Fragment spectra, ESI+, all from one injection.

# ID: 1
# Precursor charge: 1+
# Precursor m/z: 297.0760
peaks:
peak(91.0549, 0.01)
peak(102.0469, 0.02)
peak(115.0547, 0.01)
peak(130.0416, 0.02)
peak(145.0649, 1.00) C10H9O+ loss of C7H4O4
peak(223.0750, 0.02)
peak(226.0626, 0.02)
peak(251.0704, 0.04) C16H11O3+ loss of CH2O2
peak(254.0580, 0.02)
peak(266.0574, 0.02)
peak(269.0810, 0.03)
peak(279.0655, 0.03)
peak(282.0525, 0.02)
peak(297.0758, 0.71) C17H13O5+ precursor
Assignment: Ion formula C17H13O5+; adduct and structure open. CE 27.5.

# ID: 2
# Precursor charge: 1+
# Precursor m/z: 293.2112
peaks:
peak(67.0551, 0.23) C5H7+
peak(69.0707, 0.19) C5H9+
peak(79.0550, 0.14) C6H7+
peak(81.0706, 0.24) C6H9+
peak(91.0549, 0.14) C7H7+
peak(93.0705, 0.20) C7H9+
peak(95.0862, 0.15) C7H11+ loss of C11H18O3
peak(105.0704, 0.19) C8H9+ loss of C10H20O3
peak(107.0860, 0.12) C8H11+ loss of C10H18O3
peak(119.0858, 0.12) C9H11+ loss of C9H18O3
peak(133.1014, 0.15) C10H13+ loss of C8H16O3
peak(257.1902, 0.13) C18H25O+ loss of 2 H2O
peak(275.2008, 1.00) C18H27O2+ loss of H2O
peak(293.2117, 0.32) C18H29O3+ precursor
Assignment: C18H29O3+; most likely C18H28O3 as [M+H]+. No structure assigned. Class: Fatty Acyls. CE 27.5.

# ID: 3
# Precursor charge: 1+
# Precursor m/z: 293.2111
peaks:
peak(67.0551, 0.59) C5H7+
peak(69.0707, 0.41) C5H9+
peak(79.0550, 0.42) C6H7+
peak(81.0342, 0.58) C5H5O+
peak(81.0706, 0.93) C6H9+
peak(91.0549, 0.62) C7H7+
peak(93.0705, 0.45) C7H9+
peak(95.0861, 0.47) C7H11+ loss of C11H18O3
peak(105.0704, 0.90) C8H9+ loss of C10H20O3
peak(107.0497, 0.29) C7H7O+ loss of C11H22O2
peak(119.0859, 0.52) C9H11+ loss of C9H18O3
peak(131.0856, 0.33) C10H11+ loss of C8H18O3
peak(133.1013, 0.62) C10H13+ loss of C8H16O3
peak(275.2007, 1.00) C18H27O2+ loss of H2O
Assignment: Ion formula C18H29O3+; adduct and structure open. CE 27.5.

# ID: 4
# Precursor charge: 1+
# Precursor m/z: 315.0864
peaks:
peak(123.0080, 0.36)
peak(145.0648, 0.68) C10H9O+ loss of C7H6O5
peak(146.0727, 0.72) C10H10O+•
peak(151.0027, 0.33)
peak(165.0699, 0.31) C13H9+ loss of C4H6O6
peak(169.0134, 0.35) C7H5O5+ loss of C10H10O
peak(173.0599, 1.00) C11H9O2+ loss of C6H6O4
peak(195.0807, 0.45) C14H11O+ loss of C3H4O5
peak(223.0753, 0.28) C15H11O2+ loss of C2H4O4
peak(225.0911, 0.46) C15H13O2+ loss of C2H2O4
peak(251.0705, 0.90) C16H11O3+ loss of CH2O2 + H2O
peak(253.0860, 0.45) C16H13O3+ loss of CH2O3
peak(279.0652, 0.51) C17H11O4+ loss of 2 H2O
peak(297.0757, 0.30) C17H13O5+ loss of H2O
Assignment: Ion formula C17H15O6+; adduct and structure open. CE 27.5.

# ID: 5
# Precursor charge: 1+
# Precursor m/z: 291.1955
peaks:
peak(67.0551, 0.60) C5H7+
peak(79.0550, 0.74) C6H7+
peak(81.0706, 1.00) C6H9+
peak(91.0549, 0.95) C7H7+
peak(93.0705, 0.95) C7H9+ loss of C11H18O3
peak(95.0860, 0.64) C7H11+ loss of C11H16O3
peak(105.0703, 0.77) C8H9+ loss of C10H18O3
peak(119.0859, 0.60) C9H11+ loss of C9H16O3
peak(131.0857, 0.86) C10H11+ loss of C8H16O3
peak(143.0856, 0.67) C11H11+ loss of C7H16O3
peak(145.1012, 1.00) C11H13+ loss of C7H14O3
peak(151.0753, 0.71) C9H11O2+ loss of C9H16O
peak(273.1849, 0.65) C18H25O2+ loss of H2O
peak(291.1951, 0.96) C18H27O3+ precursor
Assignment: Ion formula C18H27O3+; adduct and structure open. CE 27.5.

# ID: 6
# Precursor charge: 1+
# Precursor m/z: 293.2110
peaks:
peak(55.0551, 0.25) C4H7+
peak(67.0551, 0.46) C5H7+
peak(79.0550, 0.39) C6H7+
peak(81.0706, 1.00) C6H9+
peak(91.0548, 0.32) C7H7+
peak(93.0705, 0.33) C7H9+
peak(95.0862, 0.35) C7H11+ loss of C11H18O3
peak(105.0704, 0.36) C8H9+ loss of C10H20O3
peak(107.0859, 0.30) C8H11+ loss of C10H18O3
peak(109.0652, 0.26) C7H9O+ loss of C11H20O2
peak(119.0859, 0.35) C9H11+ loss of C9H18O3
peak(133.1014, 0.27) C10H13+ loss of C8H16O3
peak(275.2008, 0.84) C18H27O2+ loss of H2O
peak(293.2112, 0.38) C18H29O3+ precursor
Assignment: Ion formula C18H29O3+; adduct and structure open. CE 27.5.

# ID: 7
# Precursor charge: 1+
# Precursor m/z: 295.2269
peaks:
peak(55.0551, 0.16) C4H7+
peak(67.0551, 0.33) C5H7+
peak(71.0863, 0.33) C5H11+
peak(79.0549, 0.31) C6H7+
peak(81.0706, 0.37) C6H9+
peak(91.0549, 0.19) C7H7+
peak(93.0705, 0.43) C7H9+
peak(95.0861, 0.27) C7H11+
peak(99.0810, 0.30) C6H11O+ loss of C12H20O2
peak(107.0859, 0.20) C8H11+ loss of C10H20O3
peak(121.1015, 0.20) C9H13+ loss of C9H18O3
peak(135.1170, 0.35) C10H15+ loss of C8H16O3
peak(179.1432, 1.00) C12H19O+ loss of C6H12O2
peak(277.2164, 0.43) C18H29O2+ loss of H2O
Assignment: C18H31O3+; most likely C18H30O3 as [M+H]+. No structure assigned. CE 27.5.

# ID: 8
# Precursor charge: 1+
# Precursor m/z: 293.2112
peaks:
peak(55.0551, 0.14) C4H7+
peak(67.0551, 0.32) C5H7+
peak(79.0550, 0.34) C6H7+
peak(81.0706, 1.00) C6H9+
peak(91.0549, 0.23) C7H7+
peak(93.0705, 0.19) C7H9+
peak(95.0861, 0.17) C7H11+ loss of C11H18O3
peak(105.0704, 0.25) C8H9+ loss of C10H20O3
peak(109.0653, 0.42) C7H9O+ loss of C11H20O2
peak(119.0859, 0.19) C9H11+ loss of C9H18O3
peak(133.1014, 0.19) C10H13+ loss of C8H16O3
peak(147.1170, 0.15) C11H15+ loss of C7H14O3
peak(275.2008, 0.63) C18H27O2+ loss of H2O
peak(293.2111, 0.34) C18H29O3+ precursor
Assignment: Ion formula C18H29O3+; adduct and structure open. CE 27.5.

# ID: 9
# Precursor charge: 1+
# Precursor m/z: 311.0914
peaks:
peak(91.0549, 0.02)
peak(93.0706, 0.02)
peak(102.0469, 0.02)
peak(121.1018, 0.02)
peak(130.0416, 0.03)
peak(145.0648, 1.00) C10H9O+ loss of C8H6O4
peak(251.0705, 0.05) C16H11O3+ loss of C2H4O2
peak(253.0498, 0.04) C15H9O4+ loss of C3H6O
peak(267.2149, 0.02)
peak(268.0731, 0.02)
peak(279.0650, 0.04) C17H11O4+ loss of CH4O
peak(281.0446, 0.07) C16H9O5+ loss of C2H6
peak(296.0679, 0.18) C17H12O5+•
peak(311.0913, 0.85) C18H15O5+ precursor
Assignment: Ion formula C18H15O5+; adduct and structure open. CE 27.5.
Ranked candidates for C18H16O6 [M+H-H2O]+: COc1ccc(C=C2COc3c(OC)c(O)cc(O)c3C2=O)cc1, p=0.19; COc1ccc(C=C2COc3cc(O)c(OC)c(O)c3C2=O)cc1, p=0.12; something else, p=0.69

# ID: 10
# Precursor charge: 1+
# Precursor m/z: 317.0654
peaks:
peak(92.0262, 0.03) C6H4O+•
peak(93.0340, 0.02) C6H5O+
peak(153.0184, 0.16) C7H5O4+ loss of C9H8O3
peak(217.0498, 0.02) C12H9O4+ loss of C4H4O3
peak(228.0421, 0.03) C13H8O4+•
peak(229.0498, 0.06) C13H9O4+ loss of C3H4O3
peak(245.0447, 0.03) C13H9O5+ loss of C3H4O2
peak(246.0525, 0.03) C13H10O5+•
peak(257.0446, 0.04) C14H9O5+ loss of C2H4O2
peak(273.0393, 0.03) C14H9O6+ loss of C2H4O
peak(274.0472, 0.08) C14H10O6+•
peak(285.0393, 0.07) C15H9O6+ loss of CH4O
peak(302.0421, 0.20) C15H10O7+•
peak(317.0656, 1.00) C16H13O7+ precursor
Assignment: Ion formula C16H13O7+; adduct and structure open. Class: Flavonoids. CE 27.5.

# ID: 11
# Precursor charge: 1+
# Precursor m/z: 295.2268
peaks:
peak(55.0551, 0.56) C4H7+
peak(67.0551, 0.76) C5H7+
peak(71.0863, 0.32) C5H11+
peak(79.0549, 0.44) C6H7+
peak(81.0706, 0.75) C6H9+
peak(83.0862, 0.34) C6H11+
peak(91.0548, 0.31) C7H7+
peak(93.0704, 0.54) C7H9+
peak(95.0861, 0.42) C7H11+
peak(99.0809, 0.29) C6H11O+ loss of C12H20O2
peak(107.0859, 0.33) C8H11+ loss of C10H20O3
peak(111.0808, 0.39) C7H11O+ loss of C11H20O2
peak(277.2162, 1.00) C18H29O2+ loss of H2O
peak(295.2269, 0.49) C18H31O3+ precursor
Assignment: Ion formula C18H31O3+; adduct and structure open. CE 27.5.

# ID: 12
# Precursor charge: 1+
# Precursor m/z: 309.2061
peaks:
peak(57.0344, 0.31) C3H5O+
peak(67.0551, 0.25) C5H7+
peak(79.0549, 0.13) C6H7+
peak(81.0707, 0.11) C6H9+
peak(85.0655, 0.33) C5H9O+
peak(91.0549, 0.10) C7H7+
peak(93.0705, 0.09) C7H9+
peak(95.0497, 0.43) C6H7O+
peak(109.0653, 0.38) C7H9O+
peak(113.0601, 1.00) C6H9O2+ loss of C12H20O2
peak(135.0806, 0.36) C9H11O+ loss of C9H18O3
peak(217.1589, 0.09) C15H21O+ loss of C3H8O3
peak(273.1852, 0.16) C18H25O2+ loss of 2 H2O
peak(291.1956, 0.46) C18H27O3+ loss of H2O
Assignment: Ion formula C18H29O4+; adduct and structure open. CE 27.5.

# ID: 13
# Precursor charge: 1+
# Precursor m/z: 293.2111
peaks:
peak(55.0551, 0.53) C4H7+
peak(67.0551, 0.43) C5H7+
peak(79.0549, 0.91) C6H7+
peak(81.0706, 0.35) C6H9+
peak(83.0499, 0.27) C5H7O+
peak(91.0548, 0.32) C7H7+
peak(93.0705, 0.47) C7H9+
peak(105.0704, 0.35) C8H9+ loss of C10H20O3
peak(107.0496, 0.42) C7H7O+ loss of C11H22O2
peak(107.0860, 0.61) C8H11+ loss of C10H18O3
peak(119.0859, 0.25) C9H11+ loss of C9H18O3
peak(125.0964, 0.28) C8H13O+ loss of C10H16O2
peak(149.0963, 0.76) C10H13O+ loss of C8H16O2
peak(275.2007, 1.00) C18H27O2+ loss of H2O
Assignment: Ion formula C18H29O3+; adduct and structure open. CE 27.5.

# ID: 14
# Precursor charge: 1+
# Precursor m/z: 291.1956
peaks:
peak(67.0551, 0.65) C5H7+
peak(79.0550, 0.58) C6H7+
peak(81.0707, 0.86) C6H9+
peak(91.0549, 0.46) C7H7+
peak(93.0705, 0.37) C7H9+ loss of C11H18O3
peak(95.0498, 0.97) C6H7O+ loss of C12H20O2
peak(105.0704, 0.35) C8H9+ loss of C10H18O3
peak(107.0496, 0.26) C7H7O+ loss of C11H20O2
peak(107.0861, 0.26) C8H11+ loss of C10H16O3
peak(109.0653, 1.00) C7H9O+ loss of C11H18O2
peak(119.0861, 0.23) C9H11+ loss of C9H16O3
peak(135.0806, 0.61) C9H11O+ loss of C9H16O2
peak(273.1853, 0.52) C18H25O2+ loss of H2O
peak(291.1958, 0.79) C18H27O3+ precursor
Assignment: Ion formula C18H27O3+; adduct and structure open. CE 27.5.

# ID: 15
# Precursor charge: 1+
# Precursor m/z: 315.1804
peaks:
peak(71.0499, 0.84) C4H7O+
peak(81.0706, 0.58) C6H9+
peak(85.0291, 1.00) C4H5O2+
peak(91.0548, 0.66) C7H7+
peak(93.0705, 0.77) C7H9+
peak(95.0862, 0.50) C7H11+
peak(105.0704, 1.00) C8H9+
peak(107.0859, 0.89) C8H11+
peak(119.0859, 0.97) C9H11+ loss of C7H16O6
peak(131.0857, 0.56) C10H11+ loss of C6H16O6
peak(145.1014, 0.55) C11H13+ loss of C5H14O6
peak(147.0806, 0.67) C10H11O+ loss of C6H16O5
peak(153.0184, 0.60) C7H5O4+ loss of C9H22O2
peak(165.1274, 0.81) C11H17O+ loss of C5H10O5
Assignment: Ion formula C16H27O6+; adduct and structure open. Class: Prenol lipids. CE 27.5.

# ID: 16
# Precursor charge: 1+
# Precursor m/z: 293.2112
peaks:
peak(55.0551, 0.23) C4H7+
peak(67.0551, 0.17) C5H7+
peak(79.0550, 0.39) C6H7+
peak(81.0706, 0.20) C6H9+
peak(91.0548, 0.23) C7H7+
peak(93.0705, 0.16) C7H9+
peak(97.1017, 0.18) C7H13+ loss of C11H16O3
peak(105.0704, 0.29) C8H9+ loss of C10H20O3
peak(107.0860, 1.00) C8H11+ loss of C10H18O3
peak(119.0858, 0.15) C9H11+ loss of C9H18O3
peak(125.0963, 0.16) C8H13O+ loss of C10H16O2
peak(133.1014, 0.15) C10H13+ loss of C8H16O3
peak(189.1124, 0.16)
peak(275.2008, 0.79) C18H27O2+ loss of H2O
Assignment: Ion formula C18H29O3+; adduct and structure open. Class: Fatty Acyls. CE 27.5.

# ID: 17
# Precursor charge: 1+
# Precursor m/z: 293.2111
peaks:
peak(67.0551, 0.45) C5H7+
peak(69.0707, 0.24) C5H9+
peak(79.0549, 0.44) C6H7+
peak(81.0706, 1.00) C6H9+
peak(91.0548, 0.32) C7H7+
peak(93.0705, 0.36) C7H9+
peak(95.0861, 0.36) C7H11+ loss of C11H18O3
peak(105.0704, 0.42) C8H9+ loss of C10H20O3
peak(109.0653, 0.28) C7H9O+ loss of C11H20O2
peak(109.1016, 0.25) C8H13+ loss of C10H16O3
peak(119.0859, 0.44) C9H11+ loss of C9H18O3
peak(133.1013, 0.34) C10H13+ loss of C8H16O3
peak(275.2007, 0.84) C18H27O2+ loss of H2O
peak(293.2111, 0.42) C18H29O3+ precursor
Assignment: Ion formula C18H29O3+; adduct and structure open. CE 27.5.

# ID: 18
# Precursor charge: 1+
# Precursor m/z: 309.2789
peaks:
peak(55.0551, 0.29) C4H7+
peak(57.0708, 0.26) C4H9+
peak(67.0551, 0.39) C5H7+
peak(69.0707, 0.54) C5H9+
peak(81.0706, 0.95) C6H9+
peak(83.0862, 0.33) C6H11+
peak(93.0704, 0.38) C7H9+
peak(95.0861, 1.00) C7H11+
peak(97.1018, 0.31) C7H13+
peak(107.0860, 0.35) C8H11+
peak(109.1016, 0.52) C8H13+
peak(121.1015, 0.30) C9H13+ loss of C11H24O2
peak(123.1170, 0.29) C9H15+ loss of C11H22O2
peak(135.1170, 0.29) C10H15+ loss of C10H22O2
Assignment: Ion formula C20H37O2+; adduct and structure open. CE 27.5.

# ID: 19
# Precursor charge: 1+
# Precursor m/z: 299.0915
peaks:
peak(107.0496, 0.04) C7H7O+ loss of C10H8O4
peak(131.0493, 0.17) C9H7O+ loss of C8H8O4
peak(132.0572, 0.05) C9H8O+•
peak(137.0598, 0.06) C8H9O2+ loss of C9H6O3
peak(152.0104, 0.09) C7H4O4+•
peak(153.0184, 0.04) C7H5O4+ loss of C10H10O
peak(159.0442, 0.16) C10H7O2+ loss of C7H8O3
peak(162.0313, 0.09) C9H6O3+•
peak(167.0342, 0.09) C8H7O4+ loss of C9H8O
peak(177.0549, 0.09) C10H9O3+ loss of C7H6O2
peak(205.0497, 0.23) C11H9O4+ loss of C6H6O
peak(223.0602, 0.25) C11H11O5+ loss of C6H4
peak(239.0704, 0.06) C15H11O3+ loss of C2H4O2
peak(299.0915, 1.00) C17H15O5+ precursor
Assignment: C17H15O5+; most likely C17H14O5 as [M+H]+. No structure assigned. CE 27.5.
Ranked candidates for C17H14O5 [M+H]+: COc1cc2c(cc1O)OC=C(c1ccc(O)cc1)CC2=O, p=0.05; COc1c(O)ccc2c1OCC(=Cc1ccc(O)cc1)C2=O (in silico), p=0.04; COc1cc2c(cc1O)C(=O)C(=Cc1ccc(O)cc1)CO2 (in silico), p=0.03; something else, p=0.88

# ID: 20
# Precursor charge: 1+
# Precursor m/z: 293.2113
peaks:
peak(55.0551, 0.22) C4H7+
peak(67.0551, 0.20) C5H7+
peak(69.0707, 0.17) C5H9+
peak(81.0706, 0.30) C6H9+
peak(93.0705, 0.21) C7H9+
peak(95.0861, 0.29) C7H11+ loss of C11H18O3
peak(97.1018, 0.27) C7H13+ loss of C11H16O3
peak(105.0704, 0.19) C8H9+ loss of C10H20O3
peak(107.0860, 0.21) C8H11+ loss of C10H18O3
peak(109.0652, 0.17) C7H9O+ loss of C11H20O2
peak(133.1014, 0.15) C10H13+ loss of C8H16O3
peak(149.0962, 0.15) C10H13O+ loss of C8H16O2
peak(275.2007, 0.33) C18H27O2+ loss of H2O
peak(293.2112, 1.00) C18H29O3+ precursor
Assignment: Ion formula C18H29O3+; adduct and structure open. CE 27.5.

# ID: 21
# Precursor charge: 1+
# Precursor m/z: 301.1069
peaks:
peak(91.0547, 0.01)
peak(121.0651, 1.00) C8H9O+ loss of C9H8O4
peak(286.0472, 0.01)
Assignment: Ion formula C17H17O5+; adduct and structure open. CE 27.5.

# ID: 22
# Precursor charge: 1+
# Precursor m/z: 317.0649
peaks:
peak(121.0651, 0.01)
peak(153.0181, 0.01)
peak(203.0335, 0.01)
peak(217.0500, 0.01)
peak(228.0419, 0.01)
peak(273.0393, 0.01)
peak(274.0471, 0.36) C14H10O6+•
peak(301.0347, 0.01)
peak(302.0421, 0.43) C15H10O7+•
peak(317.0655, 1.00) C16H13O7+ precursor
Assignment: Ion formula C16H13O7+; adduct and structure open. CE 27.5.

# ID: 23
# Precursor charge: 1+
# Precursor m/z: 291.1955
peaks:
peak(93.0705, 0.11) C7H9+ loss of C11H18O3
peak(95.0861, 0.16) C7H11+ loss of C11H16O3
peak(105.0702, 0.09) C8H9+ loss of C10H18O3
peak(107.0496, 0.16) C7H7O+ loss of C11H20O2
peak(111.0808, 0.39) C7H11O+ loss of C11H16O2
peak(119.0859, 0.09) C9H11+ loss of C9H16O3
peak(123.0807, 0.36) C8H11O+ loss of C10H16O2
peak(151.0755, 1.00) C9H11O2+ loss of C9H16O
peak(189.1275, 0.30) C13H17O+ loss of C5H10O2
peak(191.1431, 0.15) C13H19O+ loss of C5H8O2
peak(197.1173, 0.15) C11H17O3+ loss of C7H10
peak(207.1381, 0.62) C13H19O2+ loss of C5H8O
peak(233.1537, 0.49) C15H21O2+ loss of C3H6O
peak(291.1955, 0.74) C18H27O3+ precursor
Assignment: Ion formula C18H27O3+; adduct and structure open. CE 27.5.

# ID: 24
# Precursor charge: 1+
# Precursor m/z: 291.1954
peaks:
peak(81.0705, 0.09) C6H9+
peak(95.0861, 0.15) C7H11+ loss of C11H16O3
peak(105.0703, 0.10) C8H9+ loss of C10H18O3
peak(111.0808, 0.25) C7H11O+ loss of C11H16O2
peak(119.0858, 0.10) C9H11+ loss of C9H16O3
peak(123.0807, 0.35) C8H11O+ loss of C10H16O2
peak(145.1013, 0.17) C11H13+ loss of C7H14O3
peak(151.0754, 1.00) C9H11O2+ loss of C9H16O
peak(189.1274, 0.29) C13H17O+ loss of C5H10O2
peak(197.1171, 0.17) C11H17O3+ loss of C7H10
peak(207.1381, 0.59) C13H19O2+ loss of C5H8O
peak(233.1536, 0.25) C15H21O2+ loss of C3H6O
peak(273.1848, 0.12) C18H25O2+ loss of H2O
peak(291.1955, 0.59) C18H27O3+ precursor
Assignment: Ion formula C18H27O3+; adduct and structure open. CE 27.5.

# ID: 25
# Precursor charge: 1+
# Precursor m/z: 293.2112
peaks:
peak(55.0188, 0.26) C3H3O+
peak(55.0552, 0.27) C4H7+
peak(67.0552, 0.31) C5H7+
peak(79.0550, 0.52) C6H7+
peak(81.0706, 0.30) C6H9+
peak(91.0549, 0.31) C7H7+
peak(93.0705, 0.32) C7H9+
peak(95.0862, 0.21) C7H11+ loss of C11H18O3
peak(97.0654, 0.27) C6H9O+ loss of C12H20O2
peak(105.0703, 0.38) C8H9+ loss of C10H20O3
peak(107.0861, 0.91) C8H11+ loss of C10H18O3
peak(119.0858, 0.21) C9H11+ loss of C9H18O3
peak(133.1013, 0.22) C10H13+ loss of C8H16O3
peak(275.2010, 1.00) C18H27O2+ loss of H2O
Assignment: C18H29O3+; most likely C18H28O3 as [M+H]+. No structure assigned. CE 27.5.

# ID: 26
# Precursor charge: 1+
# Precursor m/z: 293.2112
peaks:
peak(67.0551, 0.34) C5H7+
peak(79.0550, 0.42) C6H7+
peak(81.0706, 0.40) C6H9+
peak(91.0549, 0.35) C7H7+
peak(93.0705, 0.32) C7H9+
peak(95.0862, 0.28) C7H11+ loss of C11H18O3
peak(105.0703, 0.38) C8H9+ loss of C10H20O3
peak(107.0860, 0.65) C8H11+ loss of C10H18O3
peak(119.0858, 0.25) C9H11+ loss of C9H18O3
peak(177.0550, 0.34)
peak(178.0627, 0.29)
peak(233.1174, 0.46)
peak(275.2008, 1.00) C18H27O2+ loss of H2O
peak(293.2112, 0.23) C18H29O3+ precursor
Assignment: Ion formula C18H29O3+; adduct and structure open. CE 27.5.

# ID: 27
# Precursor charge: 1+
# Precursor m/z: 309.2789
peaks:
peak(55.0552, 0.28) C4H7+
peak(67.0551, 0.33) C5H7+
peak(69.0707, 1.00) C5H9+
peak(81.0706, 0.88) C6H9+
peak(83.0863, 0.27) C6H11+
peak(93.0705, 0.37) C7H9+
peak(95.0861, 0.90) C7H11+
peak(107.0861, 0.44) C8H11+
peak(109.1016, 0.40) C8H13+
peak(111.0809, 0.35) C7H11O+ loss of C13H26O
peak(123.1172, 0.43) C9H15+ loss of C11H22O2
peak(149.1328, 0.29) C11H17+ loss of C9H20O2
peak(153.1276, 0.28) C10H17O+ loss of C10H20O
peak(309.2788, 0.62) C20H37O2+ precursor
Assignment: Ion formula C20H37O2+; adduct and structure open. CE 27.5.

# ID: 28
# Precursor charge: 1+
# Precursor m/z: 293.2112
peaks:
peak(55.0551, 0.32) C4H7+
peak(57.0708, 0.29) C4H9+
peak(67.0551, 0.37) C5H7+
peak(79.0550, 0.43) C6H7+
peak(81.0706, 0.36) C6H9+
peak(91.0549, 0.30) C7H7+
peak(95.0498, 0.35) C6H7O+ loss of C12H22O2
peak(105.0704, 0.35) C8H9+ loss of C10H20O3
peak(107.0861, 0.69) C8H11+ loss of C10H18O3
peak(149.0963, 0.30) C10H13O+ loss of C8H16O2
peak(209.1173, 0.34) C12H17O3+ loss of C6H12
peak(237.1125, 0.62)
peak(275.2007, 1.00) C18H27O2+ loss of H2O
peak(293.2114, 0.35) C18H29O3+ precursor
Assignment: Ion formula C18H29O3+; adduct and structure open. CE 27.5.

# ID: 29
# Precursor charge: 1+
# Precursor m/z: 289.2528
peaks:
peak(69.0707, 0.60) C5H9+
peak(81.0706, 0.94) C6H9+
peak(93.0705, 0.51) C7H9+ loss of C13H24O
peak(95.0861, 0.82) C7H11+ loss of C13H22O
peak(105.0704, 0.35) C8H9+ loss of C12H24O
peak(107.0860, 0.64) C8H11+ loss of C12H22O
peak(109.1016, 0.60) C8H13+ loss of C12H20O
peak(119.0859, 0.46) C9H11+ loss of C11H22O
peak(121.1015, 0.45) C9H13+ loss of C11H20O
peak(123.1172, 0.36) C9H15+ loss of C11H18O
peak(147.1171, 0.33) C11H15+ loss of C9H18O
peak(149.1326, 0.38) C11H17+ loss of C9H16O
peak(271.2422, 0.57) C20H31+ loss of H2O
peak(289.2524, 1.00) C20H33O+ precursor
Assignment: Ion formula C20H33O+; adduct and structure open. CE 27.5.

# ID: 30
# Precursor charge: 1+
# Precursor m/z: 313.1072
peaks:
peak(121.0651, 0.06) C8H9O+ loss of C10H8O4
peak(145.0650, 0.18) C10H9O+ loss of C8H8O4
peak(146.0728, 0.07) C10H10O+•
peak(151.0755, 0.04) C9H11O2+ loss of C9H6O3
peak(152.0106, 0.10) C7H4O4+•
peak(153.0184, 0.06) C7H5O4+ loss of C11H12O
peak(162.0313, 0.09) C9H6O3+•
peak(167.0341, 0.14) C8H7O4+ loss of C10H10O
peak(173.0599, 0.18) C11H9O2+ loss of C7H8O3
peak(177.0548, 0.09) C10H9O3+ loss of C8H8O2
peak(205.0497, 0.26) C11H9O4+ loss of C7H8O
peak(223.0602, 0.26) C11H11O5+ loss of C7H6
peak(253.0862, 0.04) C16H13O3+ loss of C2H4O2
peak(313.1070, 1.00) C18H17O5+ precursor
Assignment: Ion formula C18H17O5+; adduct and structure open. CE 27.5.

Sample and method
Source given for the study: Biancaea decapetala
Mass spectrometer: Q Exactive
Project: Reference metabolome of Biancaea decapetala, several tissues, redundant spectra removed
